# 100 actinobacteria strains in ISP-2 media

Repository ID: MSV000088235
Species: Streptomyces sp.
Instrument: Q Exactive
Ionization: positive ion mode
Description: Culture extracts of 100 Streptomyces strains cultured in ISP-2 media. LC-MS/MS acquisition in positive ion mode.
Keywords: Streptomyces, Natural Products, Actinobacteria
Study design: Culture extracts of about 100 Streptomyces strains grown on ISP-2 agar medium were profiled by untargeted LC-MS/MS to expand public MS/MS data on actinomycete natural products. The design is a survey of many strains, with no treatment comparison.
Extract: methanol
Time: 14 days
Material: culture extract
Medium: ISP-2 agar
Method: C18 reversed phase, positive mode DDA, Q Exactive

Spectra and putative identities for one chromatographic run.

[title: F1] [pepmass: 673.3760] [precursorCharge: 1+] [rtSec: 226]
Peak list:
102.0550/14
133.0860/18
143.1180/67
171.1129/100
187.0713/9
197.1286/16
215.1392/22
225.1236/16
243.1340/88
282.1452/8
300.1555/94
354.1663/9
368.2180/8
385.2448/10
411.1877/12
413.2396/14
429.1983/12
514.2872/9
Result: Ion C30H53N6O11+, likely [M+H]+ of C30H52N6O11; structure open. Likely class: Carboxylic acids and derivatives.
Annotated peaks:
- 514.2872: C23H40N5O8+
- 429.1983: C18H29N4O8+
- 411.1877: C18H27N4O7+
- 385.2448: C18H33N4O5+
- 368.2180: C18H30N3O5+
- 354.1663: C16H24N3O6+
- 300.1555: C13H22N3O5+
- 282.1452: C13H20N3O4+
- 243.1340: C11H19N2O4+
- 225.1236: C11H17N2O3+
- 215.1392: C10H19N2O3+
- 197.1286: C10H17N2O2+
- 187.0713: C7H11N2O4+
- 171.1129: C8H15N2O2+
- 143.1180: C7H15N2O+
- 133.0860: C6H13O3+
- 102.0550: C4H8NO2+

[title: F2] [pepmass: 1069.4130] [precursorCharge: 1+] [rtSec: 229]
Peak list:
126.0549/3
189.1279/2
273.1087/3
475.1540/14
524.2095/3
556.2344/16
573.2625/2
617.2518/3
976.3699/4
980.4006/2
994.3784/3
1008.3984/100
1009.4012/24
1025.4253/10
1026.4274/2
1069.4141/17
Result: No annotation.

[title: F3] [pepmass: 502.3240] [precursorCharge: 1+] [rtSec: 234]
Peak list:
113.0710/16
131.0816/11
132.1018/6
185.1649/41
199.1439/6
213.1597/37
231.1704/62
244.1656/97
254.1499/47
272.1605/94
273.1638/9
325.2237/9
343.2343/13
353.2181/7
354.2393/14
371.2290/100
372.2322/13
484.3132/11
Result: Ion C23H44N5O7+, likely [M+H]+ of C23H43N5O7; structure open.
Annotated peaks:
- 484.3132: C23H42N5O6+ loss of H2O
- 371.2290: C17H31N4O5+
- 354.2393: C18H32N3O4+
- 353.2181: C17H29N4O4+
- 343.2343: C16H31N4O4+
- 325.2237: C16H29N4O3+
- 272.1605: C12H22N3O4+
- 254.1499: C12H20N3O3+
- 244.1656: C11H22N3O3+
- 231.1704: C11H23N2O3+
- 213.1597: C11H21N2O2+
- 199.1439: C10H19N2O2+
- 185.1649: C10H21N2O+
- 132.1018: C6H14NO2+
- 131.0816: C5H11N2O2+
- 113.0710: C5H9N2O+

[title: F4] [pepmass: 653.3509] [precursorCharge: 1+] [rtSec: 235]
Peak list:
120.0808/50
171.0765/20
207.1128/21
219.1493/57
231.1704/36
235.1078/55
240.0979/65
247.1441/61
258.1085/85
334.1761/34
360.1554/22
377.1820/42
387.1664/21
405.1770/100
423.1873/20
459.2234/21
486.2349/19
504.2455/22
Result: Ion C30H49N6O10+, likely [M+H]+ of C30H48N6O10; structure open. Likely class: Carboxylic acids and derivatives.
Annotated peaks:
- 504.2455: C24H34N5O7+
- 486.2349: C23H36NO10+
- 423.1873: C19H27N4O7+
- 377.1820: C18H25N4O5+
- 360.1554: C18H22N3O5+
- 334.1761: C17H24N3O4+
- 258.1085: C10H16N3O5+
- 247.1441: C14H19N2O2+
- 240.0979: C10H14N3O4+
- 235.1078: C12H15N2O3+
- 231.1704: C11H23N2O3+
- 219.1493: C13H19N2O+
- 207.1128: C11H15N2O2+
- 171.0765: C7H11N2O3+
- 120.0808: C8H10N+

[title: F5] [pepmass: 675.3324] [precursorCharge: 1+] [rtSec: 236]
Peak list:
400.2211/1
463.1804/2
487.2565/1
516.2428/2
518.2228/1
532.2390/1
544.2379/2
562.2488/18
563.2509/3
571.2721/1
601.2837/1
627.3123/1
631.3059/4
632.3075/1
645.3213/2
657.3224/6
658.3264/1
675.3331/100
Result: Ion C30H48N6NaO10+, likely [M+Na]+ of C30H48N6O10; structure open. Likely class: Carboxylic acids and derivatives. Another ion of the same compound would help confirm this.
Annotated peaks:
- 675.3331: C30H48N6NaO10+ (precursor)
- 657.3224: C30H46N6NaO9+ loss of H2O
- 645.3213: C29H46N6NaO9+ loss of CH2O
- 631.3059: C28H44N6NaO9+ loss of C2H4O
- 601.2837: C28H42N4NaO9+ loss of C2H6N2O
- 562.2488: C24H37N5NaO9+
- 544.2379: C24H35N5NaO8+
- 518.2228: C22H33N5NaO8+
- 516.2428: C23H35N5NaO7+
- 463.1804: C19H28N4NaO8+
- 400.2211: C20H31N3NaO4+

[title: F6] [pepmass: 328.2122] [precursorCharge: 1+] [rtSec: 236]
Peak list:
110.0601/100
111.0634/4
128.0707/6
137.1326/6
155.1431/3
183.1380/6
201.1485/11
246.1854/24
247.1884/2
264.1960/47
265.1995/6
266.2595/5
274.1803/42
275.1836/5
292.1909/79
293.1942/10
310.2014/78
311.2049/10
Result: Ion formula C17H30NO5+; adduct and structure open.
Annotated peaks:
- 310.2014: C17H28NO4+ loss of H2O
- 292.1909: C17H26NO3+ loss of 2 H2O
- 274.1803: C17H24NO2+ loss of 3 H2O
- 264.1960: C16H26NO2+ loss of CH2O2 + H2O
- 246.1854: C16H24NO+ loss of CH6O4
- 201.1485: C11H21O3+
- 183.1380: C11H19O2+
- 137.1326: C10H17+
- 128.0707: C6H10NO2+
- 110.0601: C6H8NO+

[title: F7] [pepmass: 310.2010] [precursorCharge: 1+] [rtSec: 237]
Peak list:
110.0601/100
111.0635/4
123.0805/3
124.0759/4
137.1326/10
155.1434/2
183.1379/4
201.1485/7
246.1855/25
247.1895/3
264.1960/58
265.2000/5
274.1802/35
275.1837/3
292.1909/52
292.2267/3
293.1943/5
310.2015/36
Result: Ion formula C17H28NO4+; adduct and structure open. Co-elutes with F6, which gives this ion as a fragment: possibly formed in the source.
Annotated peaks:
- 310.2015: C17H28NO4+ (precursor)
- 292.1909: C17H26NO3+ loss of H2O
- 274.1802: C17H24NO2+ loss of 2 H2O
- 264.1960: C16H26NO2+ loss of CH2O2
- 246.1855: C16H24NO+ loss of CH2O2 + H2O
- 201.1485: C11H21O3+
- 183.1379: C11H19O2+
- 137.1326: C10H17+
- 124.0759: C7H10NO+
- 110.0601: C6H8NO+

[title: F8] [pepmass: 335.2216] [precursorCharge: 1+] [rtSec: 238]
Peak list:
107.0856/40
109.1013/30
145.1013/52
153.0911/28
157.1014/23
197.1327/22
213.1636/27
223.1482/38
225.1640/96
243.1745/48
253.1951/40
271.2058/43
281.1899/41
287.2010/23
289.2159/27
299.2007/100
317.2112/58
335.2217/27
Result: Ion C20H31O4+, likely [M+H]+ of C20H30O4; structure open.
Annotated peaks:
- 335.2217: C20H31O4+ (precursor)
- 317.2112: C20H29O3+ loss of H2O
- 299.2007: C20H27O2+ loss of 2 H2O
- 289.2159: C19H29O2+ loss of CH2O2
- 287.2010: C19H27O2+ loss of CH4O2
- 281.1899: C20H25O+ loss of 3 H2O
- 271.2058: C19H27O+ loss of CH2O2 + H2O
- 253.1951: C19H25+ loss of CH6O4
- 243.1745: C17H23O+ loss of C3H8O3
- 225.1640: C17H21+
- 223.1482: C17H19+
- 213.1636: C16H21+
- 157.1014: C12H13+
- 153.0911: C9H13O2+
- 145.1013: C11H13+
- 109.1013: C8H13+
- 107.0856: C8H11+

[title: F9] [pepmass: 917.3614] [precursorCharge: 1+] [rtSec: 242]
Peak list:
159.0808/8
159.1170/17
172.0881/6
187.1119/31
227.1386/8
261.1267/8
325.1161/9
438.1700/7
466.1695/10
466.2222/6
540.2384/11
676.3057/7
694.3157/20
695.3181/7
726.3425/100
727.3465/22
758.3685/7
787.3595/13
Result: Unassigned.

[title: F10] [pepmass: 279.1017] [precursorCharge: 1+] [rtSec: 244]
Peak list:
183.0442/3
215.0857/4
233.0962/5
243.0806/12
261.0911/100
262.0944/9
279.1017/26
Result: Ion formula C18H15O3+; adduct and structure open.
Annotated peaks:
- 279.1017: C18H15O3+ (precursor)
- 261.0911: C18H13O2+ loss of H2O
- 243.0806: C18H11O+ loss of 2 H2O
- 233.0962: C17H13O+ loss of CH2O2
- 215.0857: C17H11+ loss of CH2O2 + H2O

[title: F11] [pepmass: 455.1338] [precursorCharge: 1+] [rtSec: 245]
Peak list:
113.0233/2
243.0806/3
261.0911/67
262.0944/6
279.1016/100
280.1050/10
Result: Ion C24H23O9+, likely [M+H]+ of C24H22O9; structure open. Likely class: Benzene and substituted derivatives.
Annotated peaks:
- 279.1016: C18H15O3+
- 261.0911: C18H13O2+
Candidates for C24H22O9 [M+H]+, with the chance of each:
- Echoside C, O=C(O)C1OC(Oc2c(-c3ccccc3)cc(O)c(-c3ccccc3)c2O)C(O)C(O)C1O: 0.08
- O=C(O)C1OC(Oc2cc(-c3ccccc3)c(O)c(O)c2-c2ccccc2)C(O)C(O)C1O: 0.04
- none of these: 0.88

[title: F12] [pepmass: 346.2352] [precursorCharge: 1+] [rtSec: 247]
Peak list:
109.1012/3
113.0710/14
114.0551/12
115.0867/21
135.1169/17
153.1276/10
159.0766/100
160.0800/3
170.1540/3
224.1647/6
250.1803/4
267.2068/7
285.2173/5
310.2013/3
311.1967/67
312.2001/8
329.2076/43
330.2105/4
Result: Ion C16H32N3O5+, likely [M+H]+ of C16H31N3O5; structure open. Likely class: Carboxylic acids and derivatives.
Annotated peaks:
- 329.2076: C16H29N2O5+ loss of NH3
- 311.1967: C16H27N2O4+ loss of H2O + NH3
- 285.2173: C15H29N2O3+ loss of CH3NO2
- 267.2068: C15H27N2O2+ loss of CH5NO3
- 224.1647: C13H22NO2+
- 159.0766: C6H11N2O3+
- 153.1276: C10H17O+
- 135.1169: C10H15+
- 115.0867: C5H11N2O+
- 114.0551: C5H8NO2+
- 113.0710: C5H9N2O+

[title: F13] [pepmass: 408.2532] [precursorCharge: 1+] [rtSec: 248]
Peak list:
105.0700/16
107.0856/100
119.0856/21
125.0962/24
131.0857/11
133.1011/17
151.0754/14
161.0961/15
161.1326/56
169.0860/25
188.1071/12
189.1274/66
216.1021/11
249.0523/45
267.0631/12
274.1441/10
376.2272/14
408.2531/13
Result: Ion formula C26H34NO3+; adduct and structure open.
Annotated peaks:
- 408.2531: C26H34NO3+ (precursor)
- 376.2272: C25H30NO2+ loss of CH4O
- 274.1441: C16H20NO3+
- 216.1021: C13H14NO2+
- 189.1274: C13H17O+
- 188.1071: C12H14NO+
- 169.0860: C9H13O3+
- 161.1326: C12H17+
- 161.0961: C11H13O+
- 151.0754: C9H11O2+
- 133.1011: C10H13+
- 131.0857: C10H11+
- 125.0962: C8H13O+
- 119.0856: C9H11+
- 107.0856: C8H11+
- 105.0700: C8H9+

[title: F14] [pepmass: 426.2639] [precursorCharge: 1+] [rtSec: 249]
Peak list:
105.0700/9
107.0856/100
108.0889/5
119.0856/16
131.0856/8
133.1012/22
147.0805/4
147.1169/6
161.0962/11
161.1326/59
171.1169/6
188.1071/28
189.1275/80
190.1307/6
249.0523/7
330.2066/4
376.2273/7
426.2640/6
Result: Ion formula C26H36NO4+; adduct and structure open.
Annotated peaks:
- 426.2640: C26H36NO4+ (precursor)
- 376.2273: C25H30NO2+ loss of CH6O2
- 330.2066: C20H28NO3+ loss of C6H8O
- 189.1275: C13H17O+
- 188.1071: C12H14NO+
- 171.1169: C13H15+
- 161.1326: C12H17+
- 161.0962: C11H13O+
- 147.1169: C11H15+
- 147.0805: C10H11O+
- 133.1012: C10H13+
- 131.0856: C10H11+
- 119.0856: C9H11+
- 107.0856: C8H11+
- 105.0700: C8H9+

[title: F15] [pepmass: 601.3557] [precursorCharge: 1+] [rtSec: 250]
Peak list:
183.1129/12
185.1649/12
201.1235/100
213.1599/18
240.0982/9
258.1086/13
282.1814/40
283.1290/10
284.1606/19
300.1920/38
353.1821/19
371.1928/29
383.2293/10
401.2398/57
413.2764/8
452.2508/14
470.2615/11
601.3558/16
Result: Ion C27H49N6O9+, likely [M+H]+ of C27H48N6O9; structure open.
Annotated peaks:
- 601.3558: C27H49N6O9+ (precursor)
- 470.2615: C21H36N5O7+
- 452.2508: C21H34N5O6+
- 413.2764: C20H37N4O5+
- 401.2398: C18H33N4O6+
- 383.2293: C18H31N4O5+
- 371.1928: C16H27N4O6+
- 353.1821: C16H25N4O5+
- 300.1920: C14H26N3O4+
- 284.1606: C13H22N3O4+
- 283.1290: C13H19N2O5+
- 282.1814: C14H24N3O3+
- 258.1086: C10H16N3O5+
- 240.0982: C10H14N3O4+
- 213.1599: C11H21N2O2+
- 201.1235: C9H17N2O3+
- 185.1649: C10H21N2O+
- 183.1129: C9H15N2O2+
Candidates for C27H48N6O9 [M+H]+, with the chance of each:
- deferrioxamine E, O=C1CCC(O)=NCCCCCN(O)C(=O)CCC(O)=NCCCCCN(O)C(=O)CCC(O)=NCCCCCN1O: 0.14
- none of these: 0.86

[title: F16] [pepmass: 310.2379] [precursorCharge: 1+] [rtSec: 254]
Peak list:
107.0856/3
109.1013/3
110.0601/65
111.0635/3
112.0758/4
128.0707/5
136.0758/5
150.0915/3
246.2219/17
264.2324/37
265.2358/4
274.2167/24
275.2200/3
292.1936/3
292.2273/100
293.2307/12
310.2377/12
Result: Ion formula C18H32NO3+; adduct and structure open.
Annotated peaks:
- 310.2377: C18H32NO3+ (precursor)
- 292.2273: C18H30NO2+ loss of H2O
- 274.2167: C18H28NO+ loss of 2 H2O
- 264.2324: C17H30NO+ loss of CH2O2
- 246.2219: C17H28N+ loss of CH2O2 + H2O
- 136.0758: C8H10NO+
- 128.0707: C6H10NO2+
- 112.0758: C6H10NO+
- 110.0601: C6H8NO+

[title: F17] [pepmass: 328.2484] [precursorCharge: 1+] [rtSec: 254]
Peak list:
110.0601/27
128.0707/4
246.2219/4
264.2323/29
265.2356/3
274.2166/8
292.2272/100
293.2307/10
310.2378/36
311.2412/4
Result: Ion C18H34NO4+, likely [M+H]+ of C18H33NO4; structure open.
Annotated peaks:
- 310.2378: C18H32NO3+ loss of H2O
- 292.2272: C18H30NO2+ loss of 2 H2O
- 274.2166: C18H28NO+ loss of 3 H2O
- 264.2323: C17H30NO+ loss of CH2O2 + H2O
- 246.2219: C17H28N+ loss of CH6O4
- 128.0707: C6H10NO2+
- 110.0601: C6H8NO+

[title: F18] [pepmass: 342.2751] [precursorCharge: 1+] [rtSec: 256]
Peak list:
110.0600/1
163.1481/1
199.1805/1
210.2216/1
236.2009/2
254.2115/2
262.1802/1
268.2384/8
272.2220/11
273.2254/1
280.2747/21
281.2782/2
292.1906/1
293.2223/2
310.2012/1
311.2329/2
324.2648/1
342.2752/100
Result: Ion C18H36N3O3+, likely [M+H]+ of C18H35N3O3; structure open.
Annotated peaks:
- 342.2752: C18H36N3O3+ (precursor)
- 311.2329: C17H31N2O3+ loss of CH5N
- 293.2223: C17H29N2O2+ loss of CH7NO
- 280.2747: C17H34N3+ loss of CH2O3
- 272.2220: C15H30NO3+ loss of C3H6N2
- 268.2384: C15H30N3O+ loss of C3H6O2
- 254.2115: C15H28NO2+ loss of C3H8N2O
- 236.2009: C15H26NO+
- 210.2216: C14H28N+

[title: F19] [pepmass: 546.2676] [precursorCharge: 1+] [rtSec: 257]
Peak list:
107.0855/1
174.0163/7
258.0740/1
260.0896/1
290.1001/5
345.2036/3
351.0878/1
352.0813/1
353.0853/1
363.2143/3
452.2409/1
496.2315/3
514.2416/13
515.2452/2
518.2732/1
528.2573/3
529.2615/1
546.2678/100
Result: Ion C27H41NNaO9+, likely [M+Na]+ of C27H41NO9; structure open.
Annotated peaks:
- 546.2678: C27H41NNaO9+ (precursor)
- 528.2573: C27H39NNaO8+ loss of H2O
- 518.2732: C26H41NNaO8+ loss of CO
- 514.2416: C26H37NNaO8+ loss of CH4O
- 452.2409: C25H35NNaO5+ loss of C2H6O4
- 363.2143: C19H32NaO5+
- 353.0853: C14H18NaO9+
- 345.2036: C19H30NaO4+
- 290.1001: C13H17NNaO5+
- 260.0896: C12H15NNaO4+
- 258.0740: C12H13NNaO4+
- 174.0163: C7H5NNaO3+
- 107.0855: C8H11+

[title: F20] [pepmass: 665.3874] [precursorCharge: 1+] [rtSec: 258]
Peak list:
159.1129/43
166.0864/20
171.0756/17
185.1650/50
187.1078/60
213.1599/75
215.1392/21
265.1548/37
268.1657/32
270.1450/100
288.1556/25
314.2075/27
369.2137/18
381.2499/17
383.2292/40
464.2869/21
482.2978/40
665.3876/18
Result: Ion C32H53N6O9+, likely [M+H]+ of C32H52N6O9; structure open.
Annotated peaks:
- 665.3876: C32H53N6O9+ (precursor)
- 482.2978: C23H40N5O6+
- 383.2292: C18H31N4O5+
- 381.2499: C19H33N4O4+
- 369.2137: C17H29N4O5+
- 314.2075: C15H28N3O4+
- 288.1556: C12H22N3O5+
- 270.1450: C12H20N3O4+
- 268.1657: C13H22N3O3+
- 265.1548: C14H21N2O3+
- 215.1392: C10H19N2O3+
- 213.1599: C11H21N2O2+
- 187.1078: C8H15N2O3+
- 185.1650: C10H21N2O+
- 166.0864: C9H12NO2+
- 159.1129: C7H15N2O2+

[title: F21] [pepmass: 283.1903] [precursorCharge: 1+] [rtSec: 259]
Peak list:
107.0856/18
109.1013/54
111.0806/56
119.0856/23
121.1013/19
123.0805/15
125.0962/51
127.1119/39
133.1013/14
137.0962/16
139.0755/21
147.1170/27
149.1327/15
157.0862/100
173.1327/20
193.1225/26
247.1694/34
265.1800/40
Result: Ion formula C16H27O4+; adduct and structure open.
Annotated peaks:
- 265.1800: C16H25O3+ loss of H2O
- 247.1694: C16H23O2+ loss of 2 H2O
- 193.1225: C12H17O2+ loss of C4H10O2
- 173.1327: C13H17+
- 157.0862: C8H13O3+
- 149.1327: C11H17+
- 147.1170: C11H15+
- 139.0755: C8H11O2+
- 137.0962: C9H13O+
- 133.1013: C10H13+
- 127.1119: C8H15O+
- 125.0962: C8H13O+
- 123.0805: C8H11O+
- 121.1013: C9H13+
- 119.0856: C9H11+
- 111.0806: C7H11O+
- 109.1013: C8H13+
- 107.0856: C8H11+

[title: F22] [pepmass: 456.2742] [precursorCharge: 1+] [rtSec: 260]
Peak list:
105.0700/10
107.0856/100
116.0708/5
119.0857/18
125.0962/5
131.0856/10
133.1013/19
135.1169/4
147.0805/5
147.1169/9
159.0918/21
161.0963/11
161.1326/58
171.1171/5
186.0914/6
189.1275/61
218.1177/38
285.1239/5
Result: Ion formula C27H38NO5+; adduct and structure open.
Annotated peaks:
- 218.1177: C13H16NO2+
- 189.1275: C13H17O+
- 186.0914: C12H12NO+
- 171.1171: C13H15+
- 161.1326: C12H17+
- 161.0963: C11H13O+
- 147.1169: C11H15+
- 147.0805: C10H11O+
- 135.1169: C10H15+
- 133.1013: C10H13+
- 131.0856: C10H11+
- 125.0962: C8H13O+
- 119.0857: C9H11+
- 116.0708: C5H10NO2+
- 107.0856: C8H11+
- 105.0700: C8H9+

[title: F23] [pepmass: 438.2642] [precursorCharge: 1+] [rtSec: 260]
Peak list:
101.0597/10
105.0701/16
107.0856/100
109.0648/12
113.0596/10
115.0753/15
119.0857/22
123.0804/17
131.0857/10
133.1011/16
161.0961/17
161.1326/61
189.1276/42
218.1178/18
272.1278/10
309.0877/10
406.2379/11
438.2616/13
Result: Ion formula C27H36NO4+; adduct and structure open.
Annotated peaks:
- 438.2616: C27H36NO4+ (precursor)
- 406.2379: C26H32NO3+ loss of CH4O
- 272.1278: C16H18NO3+
- 218.1178: C13H16NO2+
- 189.1276: C13H17O+
- 161.1326: C12H17+
- 161.0961: C11H13O+
- 133.1011: C10H13+
- 131.0857: C10H11+
- 123.0804: C8H11O+
- 119.0857: C9H11+
- 115.0753: C6H11O2+
- 113.0596: C6H9O2+
- 109.0648: C7H9O+
- 107.0856: C8H11+
- 105.0701: C8H9+
- 101.0597: C5H9O2+

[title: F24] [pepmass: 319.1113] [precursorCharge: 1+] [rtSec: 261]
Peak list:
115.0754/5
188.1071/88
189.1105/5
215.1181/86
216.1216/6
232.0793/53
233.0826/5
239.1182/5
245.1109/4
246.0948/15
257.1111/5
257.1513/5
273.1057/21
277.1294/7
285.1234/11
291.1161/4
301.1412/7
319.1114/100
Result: Ion C16H19N2O3S+, likely [M+H]+ of C16H18N2O3S; structure open.
Annotated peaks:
- 319.1114: C16H19N2O3S+ (precursor)
- 291.1161: C15H19N2O2S+ loss of CO
- 285.1234: C16H17N2O3+ loss of H2S
- 273.1057: C15H17N2OS+ loss of CH2O2
- 257.1111: C15H17N2S+ loss of CH2O3
- 246.0948: C14H16NOS+ loss of C2H3NO2
- 245.1109: C14H17N2S+ loss of C2H2O3
- 239.1182: C15H15N2O+ loss of CH4O2S
- 232.0793: C13H14NOS+ loss of C3H5NO2
- 215.1181: C13H15N2O+
- 188.1071: C12H14NO+
- 115.0754: C6H11O2+

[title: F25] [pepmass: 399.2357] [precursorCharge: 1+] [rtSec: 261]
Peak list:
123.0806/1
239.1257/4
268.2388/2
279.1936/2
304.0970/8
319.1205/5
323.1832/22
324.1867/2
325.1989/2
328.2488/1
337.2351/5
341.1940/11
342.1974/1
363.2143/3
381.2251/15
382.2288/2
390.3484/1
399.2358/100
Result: Ion C19H36NaO7+, likely [M+Na]+ of C19H36O7; structure open.
Annotated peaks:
- 399.2358: C19H36NaO7+ (precursor)
- 381.2251: C19H34NaO6+ loss of H2O
- 341.1940: C16H30NaO6+ loss of C3H6O
- 337.2351: C18H34NaO4+ loss of CH2O3
- 325.1989: C16H30NaO5+ loss of C3H6O2
- 323.1832: C16H28NaO5+ loss of C3H8O2
- 279.1936: C15H28NaO3+
- 239.1257: C11H20NaO4+
- 123.0806: C8H11O+

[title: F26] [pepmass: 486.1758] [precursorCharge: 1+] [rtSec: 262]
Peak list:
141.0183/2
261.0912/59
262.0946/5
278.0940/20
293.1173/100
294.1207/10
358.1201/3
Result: [M+NH4]+, C25H24O9, OC1C(Oc2cc(-c3ccccc3)c(OC)c(O)c2-c2ccccc2)OC(C(=O)O)C(O)C1O, Echoside B [level 2] A positional isomer or stereoisomer could give the same spectrum.
Annotated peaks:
- 293.1173: C19H17O3+
- 278.0940: C18H14O3+•
- 261.0912: C18H13O2+

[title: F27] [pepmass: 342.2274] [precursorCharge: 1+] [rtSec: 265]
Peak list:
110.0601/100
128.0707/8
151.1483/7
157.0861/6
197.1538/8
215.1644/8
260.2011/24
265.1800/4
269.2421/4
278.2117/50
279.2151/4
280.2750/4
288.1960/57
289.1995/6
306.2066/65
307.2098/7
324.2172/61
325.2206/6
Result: Ion C18H32NO5+, likely [M+H]+ of C18H31NO5; structure open.
Annotated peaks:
- 324.2172: C18H30NO4+ loss of H2O
- 306.2066: C18H28NO3+ loss of 2 H2O
- 288.1960: C18H26NO2+ loss of 3 H2O
- 278.2117: C17H28NO2+ loss of CH2O2 + H2O
- 260.2011: C17H26NO+ loss of CH6O4
- 215.1644: C12H23O3+
- 197.1538: C12H21O2+
- 157.0861: C8H13O3+
- 151.1483: C11H19+
- 128.0707: C6H10NO2+
- 110.0601: C6H8NO+

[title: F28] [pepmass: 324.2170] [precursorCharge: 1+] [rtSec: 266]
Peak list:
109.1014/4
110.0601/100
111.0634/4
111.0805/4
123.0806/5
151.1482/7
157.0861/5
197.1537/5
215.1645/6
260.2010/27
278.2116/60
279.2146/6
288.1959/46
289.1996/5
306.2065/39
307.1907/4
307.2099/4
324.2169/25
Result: Ion formula C18H30NO4+; adduct and structure open.
Annotated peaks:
- 324.2169: C18H30NO4+ (precursor)
- 306.2065: C18H28NO3+ loss of H2O
- 288.1959: C18H26NO2+ loss of 2 H2O
- 278.2116: C17H28NO2+ loss of CH2O2
- 260.2010: C17H26NO+ loss of CH2O2 + H2O
- 215.1645: C12H23O3+
- 197.1537: C12H21O2+
- 157.0861: C8H13O3+
- 151.1482: C11H19+
- 123.0806: C8H11O+
- 111.0805: C7H11O+
- 110.0601: C6H8NO+
- 109.1014: C8H13+

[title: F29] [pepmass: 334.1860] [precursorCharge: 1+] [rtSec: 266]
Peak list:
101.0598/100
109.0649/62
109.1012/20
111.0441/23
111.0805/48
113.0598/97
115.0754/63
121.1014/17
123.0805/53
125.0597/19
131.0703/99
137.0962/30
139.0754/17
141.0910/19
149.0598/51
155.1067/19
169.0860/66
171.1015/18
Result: Ion C15H28NO7+, likely [M+NH4]+ of C15H24O7; structure open.
Annotated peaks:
- 171.1015: C9H15O3+
- 169.0860: C9H13O3+
- 155.1067: C9H15O2+
- 149.0598: C9H9O2+
- 141.0910: C8H13O2+
- 139.0754: C8H11O2+
- 137.0962: C9H13O+
- 131.0703: C6H11O3+
- 125.0597: C7H9O2+
- 123.0805: C8H11O+
- 121.1014: C9H13+
- 115.0754: C6H11O2+
- 113.0598: C6H9O2+
- 111.0805: C7H11O+
- 111.0441: C6H7O2+
- 109.1012: C8H13+
- 109.0649: C7H9O+
- 101.0598: C5H9O2+
